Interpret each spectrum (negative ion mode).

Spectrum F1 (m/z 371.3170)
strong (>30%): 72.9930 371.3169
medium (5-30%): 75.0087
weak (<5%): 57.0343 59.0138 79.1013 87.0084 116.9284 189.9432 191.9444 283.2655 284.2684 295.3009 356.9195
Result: The ion is C22H43O4-. Likely class: Fatty Acyls. Estimated probability 0.97. Collision energy 27.5.
Peaks:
  371.3169 = C22H43O4- (precursor)
  295.3009 = C20H39O- (loss of C2H4O3)
  75.0087 = C2H3O3-
  72.9930 = C2HO3-

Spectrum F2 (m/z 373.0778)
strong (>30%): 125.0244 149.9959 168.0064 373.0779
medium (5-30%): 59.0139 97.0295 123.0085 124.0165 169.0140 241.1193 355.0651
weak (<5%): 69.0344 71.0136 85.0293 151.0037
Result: C15H17O11-; most likely C15H18O11 as [M-H]-. No structure assigned. Estimated probability 0.99. Collision energy 27.5.
Peaks:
  373.0779 = C15H17O11- (precursor)
  169.0140 = C7H5O5-
  168.0064 = C7H4O5-•
  125.0244 = C6H5O3-
  124.0165 = C6H4O3-•
  97.0295 = C5H5O2-
  85.0293 = C4H5O2-
  69.0344 = C4H5O-
  59.0139 = C2H3O2-

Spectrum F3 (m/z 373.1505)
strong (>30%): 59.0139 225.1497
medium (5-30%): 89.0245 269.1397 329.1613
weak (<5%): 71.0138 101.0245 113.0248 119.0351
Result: The ion is C17H25O9-. Estimated probability 0.95. Collision energy 27.5.
Peaks:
  329.1613 = C16H25O7- (loss of CO2)
  269.1397 = C14H21O5- (loss of C3H4O4)
  225.1497 = C13H21O3- (loss of C4H4O6)
  89.0245 = C3H5O3-
  71.0138 = C3H3O2-
  59.0139 = C2H3O2-

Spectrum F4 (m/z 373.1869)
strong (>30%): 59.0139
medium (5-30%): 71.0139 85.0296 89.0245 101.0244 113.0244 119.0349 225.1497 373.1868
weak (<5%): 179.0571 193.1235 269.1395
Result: Neutral formula C18H30O8 ([M-H]-); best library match 2-[2-[(Z)-pent-2-enyl]-3-[3,4,5-trihydroxy-6-(hydroxymethyl)oxan-2-yl]oxycyclopentyl]acetic acid, SMILES CCC=CCC1C(CC(=O)O)CCC1OC1OC(CO)C(O)C(O)C1O. Regioisomers cannot be ruled out by MS2. Compound class: Fatty Acyls. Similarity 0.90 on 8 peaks. Collision energy 27.5.
Peaks:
  373.1868 = C18H29O8- (precursor)
  193.1235 = C12H17O2- (loss of C6H12O6)
  119.0349 = C4H7O4-
  113.0244 = C5H5O3-
  101.0244 = C4H5O3-
  89.0245 = C3H5O3-
  85.0296 = C4H5O2-
  71.0139 = C3H3O2-
  59.0139 = C2H3O2-

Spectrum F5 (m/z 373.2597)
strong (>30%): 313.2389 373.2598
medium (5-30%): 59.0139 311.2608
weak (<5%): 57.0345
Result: The ion is C20H37O6-. Estimated probability 0.99. Collision energy 27.5.
Peaks:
  373.2598 = C20H37O6- (precursor)
  313.2389 = C18H33O4- (loss of C2H4O2)
  59.0139 = C2H3O2-

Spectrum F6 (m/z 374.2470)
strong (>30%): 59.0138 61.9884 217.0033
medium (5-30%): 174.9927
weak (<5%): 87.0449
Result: No annotation. Collision energy 27.5.

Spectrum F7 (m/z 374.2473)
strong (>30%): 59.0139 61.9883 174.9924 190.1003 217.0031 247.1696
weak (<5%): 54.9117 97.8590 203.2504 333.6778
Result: No confident match or formula. Collision energy 27.5.

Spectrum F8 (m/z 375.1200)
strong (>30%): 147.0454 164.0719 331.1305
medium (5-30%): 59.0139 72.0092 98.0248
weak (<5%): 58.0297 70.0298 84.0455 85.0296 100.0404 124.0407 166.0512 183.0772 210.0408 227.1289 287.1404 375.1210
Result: C18H19N2O7-; most likely C18H20N2O7 as [M-H]-. No structure assigned. Likely class: Carboxylic acids and derivatives. Estimated probability 0.84. Collision energy 27.5.
Peaks:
  375.1210 = C18H19N2O7- (precursor)
  331.1305 = C17H19N2O5- (loss of CO2)
  287.1404 = C16H19N2O3- (loss of C2O4)
  164.0719 = C9H10NO2-
  147.0454 = C9H7O2-
  98.0248 = C4H4NO2-
  72.0092 = C2H2NO2-
  59.0139 = C2H3O2-

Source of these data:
Source given for the study: Glycine max
MS platform: Q Exactive
Data set: Reference metabolome of Glycine max, several tissues, redundant spectra removed
